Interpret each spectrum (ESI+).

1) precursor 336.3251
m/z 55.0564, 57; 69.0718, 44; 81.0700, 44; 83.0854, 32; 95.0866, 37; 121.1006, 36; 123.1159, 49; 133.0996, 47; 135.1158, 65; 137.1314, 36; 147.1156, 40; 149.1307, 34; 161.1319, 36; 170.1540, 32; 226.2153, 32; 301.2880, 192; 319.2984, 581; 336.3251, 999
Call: Composition C22H42NO+; not identified further. Elutes at 3.9 min.
Peak formulas, by exact mass: 336.3251 C22H42NO+ precursor | 319.2984 C22H39O+ | 301.2880 C22H37+ | 226.2153 C14H28NO+ | 170.1540 C10H20NO+ | 161.1319 C12H17+ | 147.1156 C11H15+ | 137.1314 C10H17+ | 135.1158 C10H15+ | 123.1159 C9H15+ | 121.1006 C9H13+ | 83.0854 C6H11+ | 81.0700 C6H9+

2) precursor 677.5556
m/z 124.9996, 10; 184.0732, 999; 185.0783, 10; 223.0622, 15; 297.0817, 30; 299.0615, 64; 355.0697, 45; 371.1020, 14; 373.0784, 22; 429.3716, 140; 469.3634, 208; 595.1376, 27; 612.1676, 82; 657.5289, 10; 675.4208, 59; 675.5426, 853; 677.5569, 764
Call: sphingomyelin; SM 32:0;O2; C37H77N2O6P; [M+H]+. Elutes at 5.5 min.
Peak formulas, by exact mass: 677.5569 C37H78N2O6P+ precursor | 469.3634 C24H54O6P+ | 184.0732 C5H15NO4P+

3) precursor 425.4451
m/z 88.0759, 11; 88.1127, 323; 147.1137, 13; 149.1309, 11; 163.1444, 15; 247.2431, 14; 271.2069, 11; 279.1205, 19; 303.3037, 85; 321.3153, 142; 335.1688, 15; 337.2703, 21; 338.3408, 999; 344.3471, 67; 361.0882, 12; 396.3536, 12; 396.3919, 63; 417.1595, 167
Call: Composition C27H57N2O+; not identified further. Elutes at 4.5 min.
Peak formulas, by exact mass: 338.3408 C22H44NO+ | 88.1127 C5H14N+

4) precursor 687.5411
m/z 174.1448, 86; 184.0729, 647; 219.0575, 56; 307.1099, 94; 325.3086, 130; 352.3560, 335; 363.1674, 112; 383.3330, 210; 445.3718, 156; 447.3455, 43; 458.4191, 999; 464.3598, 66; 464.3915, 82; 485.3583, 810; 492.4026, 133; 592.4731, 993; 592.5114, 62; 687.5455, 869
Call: Level 3: SM 33:2;O2 | C38H75N2O6P | [M+H]+. Elutes at 5.1 min.
Peak formulas, by exact mass: 687.5455 C38H76N2O6P+ precursor | 592.4731 C35H65N2O3P+• | 352.3560 C23H46NO+ | 325.3086 C21H41O2+ | 184.0729 C5H15NO4P+

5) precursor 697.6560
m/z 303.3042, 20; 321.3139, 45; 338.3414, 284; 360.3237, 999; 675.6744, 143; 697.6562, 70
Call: Composition C44H86N2NaO2+; not identified further. Elutes at 4.5 min.
Peak formulas, by exact mass: 697.6562 C44H86N2NaO2+ precursor | 338.3414 C22H44NO+

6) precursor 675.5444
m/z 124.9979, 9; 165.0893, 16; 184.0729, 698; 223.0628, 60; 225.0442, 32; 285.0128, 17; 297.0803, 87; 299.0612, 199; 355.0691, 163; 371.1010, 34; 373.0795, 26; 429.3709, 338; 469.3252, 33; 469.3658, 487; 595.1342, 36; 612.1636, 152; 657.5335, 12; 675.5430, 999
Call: Likely formula C37H75N2O6P ([M+H]+, ion C37H76N2O6P+). Elutes at 5.5 min.
Peak formulas, by exact mass: 675.5430 C37H76N2O6P+ precursor | 469.3658 C24H54O6P+ | 184.0729 C5H15NO4P+

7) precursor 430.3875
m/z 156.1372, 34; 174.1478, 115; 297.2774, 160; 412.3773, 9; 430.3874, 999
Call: Likely formula C25H51NO4 ([M+H]+, ion C25H52NO4+). Elutes at 4.3 min.
Peak formulas, by exact mass: 430.3874 C25H52NO4+ precursor | 412.3773 C25H50NO3+ | 297.2774 C19H37O2+ | 174.1478 C9H20NO2+ | 156.1372 C9H18NO+
Ranked candidates for C25H51NO4 [M+H]+: CCCCCCCCCCCCCCCC(=O)OC(C)CN(CC(C)O)CC(C)O (in silico), p=0.17 | something else, p=0.83

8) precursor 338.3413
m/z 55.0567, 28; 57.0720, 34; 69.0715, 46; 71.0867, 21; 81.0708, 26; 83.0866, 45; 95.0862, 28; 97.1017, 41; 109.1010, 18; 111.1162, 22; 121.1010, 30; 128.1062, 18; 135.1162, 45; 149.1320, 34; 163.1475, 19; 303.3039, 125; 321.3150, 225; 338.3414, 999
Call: Composition C22H44NO+; not identified further. Elutes at 4.5 min.
Peak formulas, by exact mass: 338.3414 C22H44NO+ precursor | 321.3150 C22H41O+ | 303.3039 C22H39+ | 163.1475 C12H19+ | 149.1320 C11H17+ | 135.1162 C10H15+ | 128.1062 C7H14NO+ | 121.1010 C9H13+ | 111.1162 C8H15+ | 109.1010 C8H13+ | 97.1017 C7H13+ | 95.0862 C7H11+

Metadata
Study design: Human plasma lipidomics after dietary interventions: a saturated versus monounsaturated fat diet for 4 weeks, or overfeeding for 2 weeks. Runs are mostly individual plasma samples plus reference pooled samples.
Sample metadata: run type: pooled QC
Study: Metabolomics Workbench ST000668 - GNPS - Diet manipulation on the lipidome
